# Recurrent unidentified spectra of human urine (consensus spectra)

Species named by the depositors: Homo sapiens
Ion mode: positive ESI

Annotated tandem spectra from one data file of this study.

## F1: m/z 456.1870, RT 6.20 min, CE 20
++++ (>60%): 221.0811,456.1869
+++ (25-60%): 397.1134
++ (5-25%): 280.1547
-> Ion C21H30NO10+; neutral C21H26O10, RDBE 9; structure open.
Peak assignments: 221.0811 C12H13O4+; 280.1547 C15H22NO4+ (C6H8O6 lost); 397.1134 C18H21O10+ (C3H9N lost); 456.1869 precursor

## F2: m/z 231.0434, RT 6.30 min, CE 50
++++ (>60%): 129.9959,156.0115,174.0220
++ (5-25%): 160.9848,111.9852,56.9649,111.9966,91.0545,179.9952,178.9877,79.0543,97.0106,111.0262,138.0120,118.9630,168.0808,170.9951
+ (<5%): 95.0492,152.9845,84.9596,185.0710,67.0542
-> Likely formula C8H10N2O4S ([M+H]+, ion C8H11N2O4S+).
Peak assignments: 67.0542 C5H7+ (C3H4N2O4S lost); 79.0543 C6H7+ (C2H4N2O4S lost); 91.0545 C7H7+ (CH4N2O4S lost); 95.0492 C6H7O+ (C2H4N2O3S lost); 97.0106 C5H5S+ (C3H6N2O4 lost); 111.0262 C6H7S+ (C2H4N2O4 lost); 111.9852 C4H2NOS+ (C4H9NO3 lost); 129.9959 C4H4NO2S+ (C4H7NO2 lost); 156.0115 C6H6NO2S+ (C2H5NO2 lost); 174.0220 C6H8NO3S+ (C2H3NO lost)

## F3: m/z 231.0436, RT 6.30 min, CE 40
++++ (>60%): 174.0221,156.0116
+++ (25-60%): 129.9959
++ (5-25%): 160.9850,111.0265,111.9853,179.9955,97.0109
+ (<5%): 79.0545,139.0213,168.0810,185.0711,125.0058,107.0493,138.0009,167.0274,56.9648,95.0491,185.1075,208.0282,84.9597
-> Likely formula C8H10N2O4S ([M+H]+, ion C8H11N2O4S+).
Peak assignments: 79.0545 C6H7+ (C2H4N2O4S lost); 97.0109 C5H5S+ (C3H6N2O4 lost); 111.0265 C6H7S+ (C2H4N2O4 lost); 111.9853 C4H2NOS+ (C4H9NO3 lost); 129.9959 C4H4NO2S+ (C4H7NO2 lost); 139.0213 C7H7OS+ (CH4N2O3 lost); 156.0116 C6H6NO2S+ (C2H5NO2 lost); 174.0221 C6H8NO3S+ (C2H3NO lost)

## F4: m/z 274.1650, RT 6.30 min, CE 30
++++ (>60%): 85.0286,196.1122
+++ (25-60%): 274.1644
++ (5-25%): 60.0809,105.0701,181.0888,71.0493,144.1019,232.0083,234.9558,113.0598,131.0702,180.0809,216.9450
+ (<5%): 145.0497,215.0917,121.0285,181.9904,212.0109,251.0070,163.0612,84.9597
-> Level 3: CAR 6:1;O | C13H23NO5 | [M+H]+.
Peak assignments: 60.0809 C3H10N+; 71.0493 C4H7O+; 85.0286 C4H5O2+ (C9H19NO3 lost); 105.0701 C8H9+ (C5H15NO5 lost); 113.0598 C6H9O2+ (C7H15NO3 lost); 131.0702 C6H11O3+ (C7H13NO2 lost); 144.1019 C7H14NO2+ (C6H10O3 lost); 274.1644 precursor

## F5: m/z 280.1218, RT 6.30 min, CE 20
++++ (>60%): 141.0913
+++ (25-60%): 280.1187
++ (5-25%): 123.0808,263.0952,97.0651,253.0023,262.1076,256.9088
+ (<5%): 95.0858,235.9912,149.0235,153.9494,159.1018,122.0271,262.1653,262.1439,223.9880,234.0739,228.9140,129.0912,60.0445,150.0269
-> Composition C11H22NO5S+; not identified further. Likely class: Carboxylic acids and derivatives.
Peak assignments: 95.0858 C7H11+ (C4H11NO5S lost); 97.0651 C6H9O+ (C5H13NO4S lost); 122.0271 C3H8NO2S+ (C8H14O3 lost); 123.0808 C8H11O+ (C3H11NO4S lost); 141.0913 C8H13O2+ (C3H9NO3S lost); 149.0235 C8H5O3+ (C3H17NO2S lost); 159.1018 C8H15O3+ (C3H7NO2S lost); 263.0952 C11H19O5S+ (NH3 lost); 280.1187 precursor

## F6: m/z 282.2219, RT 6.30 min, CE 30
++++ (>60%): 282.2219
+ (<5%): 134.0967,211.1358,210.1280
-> Composition C20H28N+; not identified further.
Peak assignments: 134.0967 C9H12N+ (C11H16 lost); 210.1280 C15H16N+ (C5H12 lost); 211.1358 C15H17N+•; 282.2219 precursor

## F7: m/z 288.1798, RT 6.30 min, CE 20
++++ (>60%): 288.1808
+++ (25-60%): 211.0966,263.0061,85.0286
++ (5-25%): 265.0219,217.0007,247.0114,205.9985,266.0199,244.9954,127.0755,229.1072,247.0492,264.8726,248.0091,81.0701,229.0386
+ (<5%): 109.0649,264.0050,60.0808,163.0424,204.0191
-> [M+H]+ of CAR 7:1;O, C14H25NO5 (rule-based lipid annotation).
Peak assignments: 60.0808 C3H10N+; 81.0701 C6H9+; 85.0286 C4H5O2+; 109.0649 C7H9O+ (C7H17NO4 lost); 127.0755 C7H11O2+ (C7H15NO3 lost); 211.0966 C11H15O4+ (C3H11NO lost); 229.1072 C11H17O5+ (C3H9N lost); 288.1808 precursor

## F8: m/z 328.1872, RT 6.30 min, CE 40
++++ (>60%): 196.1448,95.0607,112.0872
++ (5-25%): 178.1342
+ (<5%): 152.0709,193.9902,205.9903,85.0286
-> Likely formula C15H25N3O5 ([M+H]+, ion C15H26N3O5+).
Peak assignments: 95.0607 C5H7N2+; 112.0872 C5H10N3+; 178.1342 C10H16N3+ (C5H10O5 lost); 196.1448 C10H18N3O+ (C5H8O4 lost)

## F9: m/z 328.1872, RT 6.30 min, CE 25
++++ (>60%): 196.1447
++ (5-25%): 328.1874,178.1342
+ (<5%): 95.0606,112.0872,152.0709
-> Likely formula C15H25N3O5 ([M+H]+, ion C15H26N3O5+).
Peak assignments: 95.0606 C5H7N2+; 178.1342 C10H16N3+ (C5H10O5 lost); 196.1447 C10H18N3O+ (C5H8O4 lost); 328.1874 precursor

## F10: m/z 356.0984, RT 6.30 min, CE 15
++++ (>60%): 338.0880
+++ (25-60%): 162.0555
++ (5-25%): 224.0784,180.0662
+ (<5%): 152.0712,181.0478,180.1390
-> Ion C15H18NO9+; neutral C15H17NO9, RDBE 8; structure open.
Peak assignments: 152.0712 C8H10NO2+; 162.0555 C9H8NO2+ (C6H10O7 lost); 180.0662 C9H10NO3+ (C6H8O6 lost); 338.0880 C15H16NO8+ (H2O lost)

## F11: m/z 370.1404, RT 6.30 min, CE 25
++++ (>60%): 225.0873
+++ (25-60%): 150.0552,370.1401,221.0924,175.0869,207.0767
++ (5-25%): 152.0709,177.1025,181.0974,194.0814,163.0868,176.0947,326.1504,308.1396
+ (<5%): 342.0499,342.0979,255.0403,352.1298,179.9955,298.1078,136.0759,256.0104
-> Composition C19H20N3O5+; not identified further.
Peak assignments: 150.0552 C8H8NO2+; 152.0709 C8H10NO2+; 163.0868 C9H11N2O+; 175.0869 C10H11N2O+ (C9H9NO4 lost); 176.0947 C10H12N2O+•; 177.1025 C10H13N2O+ (C9H7NO4 lost); 181.0974 C9H13N2O2+ (C10H7NO3 lost); 194.0814 C10H12NO3+ (C9H8N2O2 lost); 207.0767 C10H11N2O3+ (C9H9NO2 lost); 221.0924 C11H13N2O3+ (C8H7NO2 lost); 225.0873 C10H13N2O4+ (C9H7NO lost); 308.1396 C18H18N3O2+ (CH2O3 lost); 326.1504 C18H20N3O3+ (CO2 lost); 370.1401 precursor

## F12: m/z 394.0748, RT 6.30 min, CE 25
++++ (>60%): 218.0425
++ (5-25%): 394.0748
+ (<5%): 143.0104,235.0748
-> Likely formula C15H17NO10 ([M+Na]+, ion C15H17NNaO10+).
Peak assignments: 218.0425 C9H9NNaO4+ (C6H8O6 lost); 394.0748 precursor
Chance of each structure for C15H17NO10 [M+Na]+: O=C(O)CNC(=O)c1ccccc1OC1OC(C(=O)O)C(O)C(O)C1O, p=16%; salicyluric beta-glucuronide, O=C(CNC(=O)c1ccccc1O)OC1OC(C(=O)O)C(O)C(O)C1O, p=5%; other, p=79%

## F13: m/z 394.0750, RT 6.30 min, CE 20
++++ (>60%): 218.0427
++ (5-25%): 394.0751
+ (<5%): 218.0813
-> Likely formula C15H17NO10 ([M+Na]+, ion C15H17NNaO10+).
Peak assignments: 218.0427 C9H9NNaO4+ (C6H8O6 lost); 394.0751 precursor
Chance of each structure for C15H17NO10 [M+Na]+: O=C(O)CNC(=O)c1ccccc1OC1OC(C(=O)O)C(O)C(O)C1O, p=16%; salicyluric beta-glucuronide, O=C(CNC(=O)c1ccccc1O)OC1OC(C(=O)O)C(O)C(O)C1O, p=5%; other, p=79%

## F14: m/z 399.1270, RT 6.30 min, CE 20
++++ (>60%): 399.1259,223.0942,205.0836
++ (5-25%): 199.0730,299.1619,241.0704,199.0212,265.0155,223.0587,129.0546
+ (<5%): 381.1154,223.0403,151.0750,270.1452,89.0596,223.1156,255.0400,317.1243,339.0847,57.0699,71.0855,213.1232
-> Likely formula C16H24O10 ([M+Na]+, ion C16H24NaO10+).
Peak assignments: 57.0699 C4H9+; 89.0596 C4H9O2+; 129.0546 C6H9O3+; 151.0750 C9H11O2+; 199.0212 C6H8NaO6+; 199.0730 C11H12NaO2+; 205.0836 C10H14NaO3+ (C6H10O7 lost); 223.0587 C9H12NaO5+ (C7H12O5 lost); 223.0942 C10H16NaO4+ (C6H8O6 lost); 241.0704 C11H13O6+ (C5H11NaO4 lost); 317.1243 C14H21O8+ (C2H3NaO2 lost); 381.1154 C16H22NaO9+ (H2O lost); 399.1259 precursor

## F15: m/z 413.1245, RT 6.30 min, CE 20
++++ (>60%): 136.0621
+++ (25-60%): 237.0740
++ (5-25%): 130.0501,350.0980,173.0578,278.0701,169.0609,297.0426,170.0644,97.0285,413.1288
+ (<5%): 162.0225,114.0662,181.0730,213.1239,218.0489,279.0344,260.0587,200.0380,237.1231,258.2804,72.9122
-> Likely formula C15H20N6O6S ([M+H]+, ion C15H21N6O6S+). Likely class: 5'-deoxyribonucleosides.
Peak assignments: 97.0285 C5H5O2+; 130.0501 C5H8NO3+; 136.0621 C5H6N5+; 162.0225 C5H8NO3S+; 169.0609 C7H9N2O3+; 170.0644 C8H12NOS+; 173.0578 C7H5N6+; 237.0740 C8H9N6O3+ (C7H12O3S lost); 350.0980 C13H14N6O6+•; 413.1288 precursor
Chance of each structure for C15H20N6O6S [M+H]+: CC(=O)NC(CSCC1OC(n2cnc3c(N)ncnc32)C(O)C1O)C(=O)O (in silico), p=14%; other, p=86%

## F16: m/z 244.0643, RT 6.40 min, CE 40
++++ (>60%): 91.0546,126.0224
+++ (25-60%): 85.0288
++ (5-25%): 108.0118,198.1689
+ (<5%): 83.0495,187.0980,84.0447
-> Likely formula C10H13NO4S ([M+H]+, ion C10H14NO4S+).
Peak assignments: 85.0288 C4H5O2+ (C6H9NO2S lost); 91.0546 C7H7+ (C3H7NO4S lost); 108.0118 C2H6NO2S+ (C8H8O2 lost); 126.0224 C2H8NO3S+ (C8H6O lost)
Chance of each structure for C10H13NO4S [M+H]+: phenylacetyltaurine, O=C(Cc1ccccc1)NCCS(=O)(=O)O, p=45%; other, p=55%

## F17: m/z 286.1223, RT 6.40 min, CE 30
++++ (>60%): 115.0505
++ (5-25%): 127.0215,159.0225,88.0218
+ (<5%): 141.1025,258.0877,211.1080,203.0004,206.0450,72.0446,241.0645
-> Ion formula probably C12H20N3O3S+.
Peak assignments: 88.0218 C3H6NS+ (C9H14N2O3 lost); 115.0505 C4H7N2O2+ (C8H13NOS lost); 127.0215 C6H7OS+ (C6H13N3O2 lost); 141.1025 C7H13N2O+ (C5H7NO2S lost); 159.0225 C5H7N2O2S+ (C7H13NO lost)

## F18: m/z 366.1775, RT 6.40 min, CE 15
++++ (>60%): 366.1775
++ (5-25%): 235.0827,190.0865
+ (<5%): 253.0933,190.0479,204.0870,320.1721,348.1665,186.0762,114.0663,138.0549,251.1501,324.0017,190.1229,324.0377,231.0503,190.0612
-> Likely formula C16H23N5O5 ([M+H]+, ion C16H24N5O5+).
Peak assignments: 114.0663 C4H8N3O+; 138.0549 C7H8NO2+; 186.0762 C8H12NO4+ (C8H12N4O lost); 190.0479 C8H6N4O2+•; 190.0612 C9H8N3O2+ (C7H16N2O3 lost); 190.0865 C11H12NO2+ (C5H12N4O3 lost); 190.1229 C12H16NO+ (C4H8N4O4 lost); 204.0870 C8H14NO5+ (C8H10N4 lost); 235.0827 C10H11N4O3+ (C6H13NO2 lost); 251.1501 C12H19N4O2+ (C4H5NO3 lost); 253.0933 C10H13N4O4+ (C6H11NO lost); 320.1721 C15H22N5O3+ (CH2O2 lost); 348.1665 C16H22N5O4+ (H2O lost); 366.1775 precursor

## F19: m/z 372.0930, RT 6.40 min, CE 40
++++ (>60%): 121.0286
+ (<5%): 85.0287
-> Composition C15H18NO10+; not identified further.
Peak assignments: 121.0286 C7H5O2+

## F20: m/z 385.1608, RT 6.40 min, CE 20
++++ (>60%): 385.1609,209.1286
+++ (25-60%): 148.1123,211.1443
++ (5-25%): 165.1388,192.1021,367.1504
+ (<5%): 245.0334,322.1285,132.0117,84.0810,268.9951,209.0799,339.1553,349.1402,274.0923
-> Ion C17H25N2O8+; neutral C17H24N2O8, RDBE 7; structure open.
Peak assignments: 84.0810 C5H10N+; 148.1123 C10H14N+; 165.1388 C10H17N2+; 192.1021 C11H14NO2+ (C6H11NO6 lost); 209.1286 C11H17N2O2+ (C6H8O6 lost); 211.1443 C11H19N2O2+ (C6H6O6 lost); 322.1285 C16H20NO6+ (CH5NO2 lost); 367.1504 C17H23N2O7+ (H2O lost); 385.1609 precursor

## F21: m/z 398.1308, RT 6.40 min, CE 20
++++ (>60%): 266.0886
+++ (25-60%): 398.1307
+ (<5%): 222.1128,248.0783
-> Likely formula C15H19N5O8 ([M+H]+, ion C15H20N5O8+). Likely class: Purine nucleosides.
Peak assignments: 266.0886 C10H12N5O4+ (C5H8O4 lost); 398.1307 precursor
Chance of each structure for C15H19N5O8 [M+H]+: O=C(O)CCC(Nc1ncnc2c1ncn2C1OC(CO)C(O)C1O)C(=O)O (in silico), p=16%; CC(C(=O)O)C(Nc1ncnc2c1ncn2C1OC(CO)C(O)C1O)C(=O)O, p=7%; other, p=77%

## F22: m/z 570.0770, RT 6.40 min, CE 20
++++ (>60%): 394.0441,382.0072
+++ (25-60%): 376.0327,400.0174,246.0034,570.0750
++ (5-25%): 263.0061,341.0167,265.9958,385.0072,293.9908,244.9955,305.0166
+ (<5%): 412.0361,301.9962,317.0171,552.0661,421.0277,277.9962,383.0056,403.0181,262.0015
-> Level 4: C21H12FN9O10 | [M+H]+.
Peak assignments: 317.0171 C9H6FN4O8+; 552.0661 C21H11FN9O9+ (H2O lost); 570.0750 precursor

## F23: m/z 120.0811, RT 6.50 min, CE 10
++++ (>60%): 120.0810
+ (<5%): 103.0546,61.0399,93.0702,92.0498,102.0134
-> Composition C8H10N+; not identified further.
Peak assignments: 92.0498 C6H6N+ (C2H4 lost); 93.0702 C7H9+ (HCN lost); 103.0546 C8H7+ (NH3 lost); 120.0810 precursor

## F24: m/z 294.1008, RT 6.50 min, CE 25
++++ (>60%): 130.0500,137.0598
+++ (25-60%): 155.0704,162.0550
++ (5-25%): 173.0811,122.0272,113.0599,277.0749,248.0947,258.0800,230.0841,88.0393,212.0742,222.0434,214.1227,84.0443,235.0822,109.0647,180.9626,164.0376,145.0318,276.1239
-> Likely formula C11H19NO6S ([M+H]+, ion C11H20NO6S+).
Peak assignments: 84.0443 C4H6NO+; 88.0393 C3H6NO2+; 109.0647 C7H9O+ (C4H11NO5S lost); 113.0599 C6H9O2+ (C5H11NO4S lost); 122.0272 C3H8NO2S+ (C8H12O4 lost); 130.0500 C5H8NO3+ (C6H12O3S lost); 137.0598 C8H9O2+ (C3H11NO4S lost); 145.0318 C6H9O2S+ (C5H11NO4 lost); 155.0704 C8H11O3+ (C3H9NO3S lost); 162.0550 C9H8NO2+ (C2H12O4S lost); 164.0376 C5H10NO3S+ (C6H10O3 lost); 173.0811 C8H13O4+ (C3H7NO2S lost); 212.0742 C10H14NO2S+ (CH6O4 lost); 222.0434 C7H12NO5S+ (C4H8O lost); 230.0841 C10H16NO3S+ (CH2O2 + H2O lost); 248.0947 C10H18NO4S+ (CH2O2 lost); 258.0800 C11H16NO4S+ (2 H2O lost); 277.0749 C11H17O6S+ (NH3 lost)

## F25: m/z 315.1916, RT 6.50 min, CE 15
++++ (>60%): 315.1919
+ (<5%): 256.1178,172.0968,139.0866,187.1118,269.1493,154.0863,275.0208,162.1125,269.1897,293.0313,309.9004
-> Composition C15H27N2O5+; not identified further.
Peak assignments: 139.0866 C7H11N2O+ (C8H16O4 lost); 154.0863 C8H12NO2+ (C7H15NO3 lost); 162.1125 C7H16NO3+ (C8H11NO2 lost); 172.0968 C8H14NO3+ (C7H13NO2 lost); 187.1118 C13H15O+ (C2H12N2O4 lost); 256.1178 C12H18NO5+ (C3H9N lost); 269.1493 C13H21N2O4+ (C2H6O lost); 315.1919 precursor
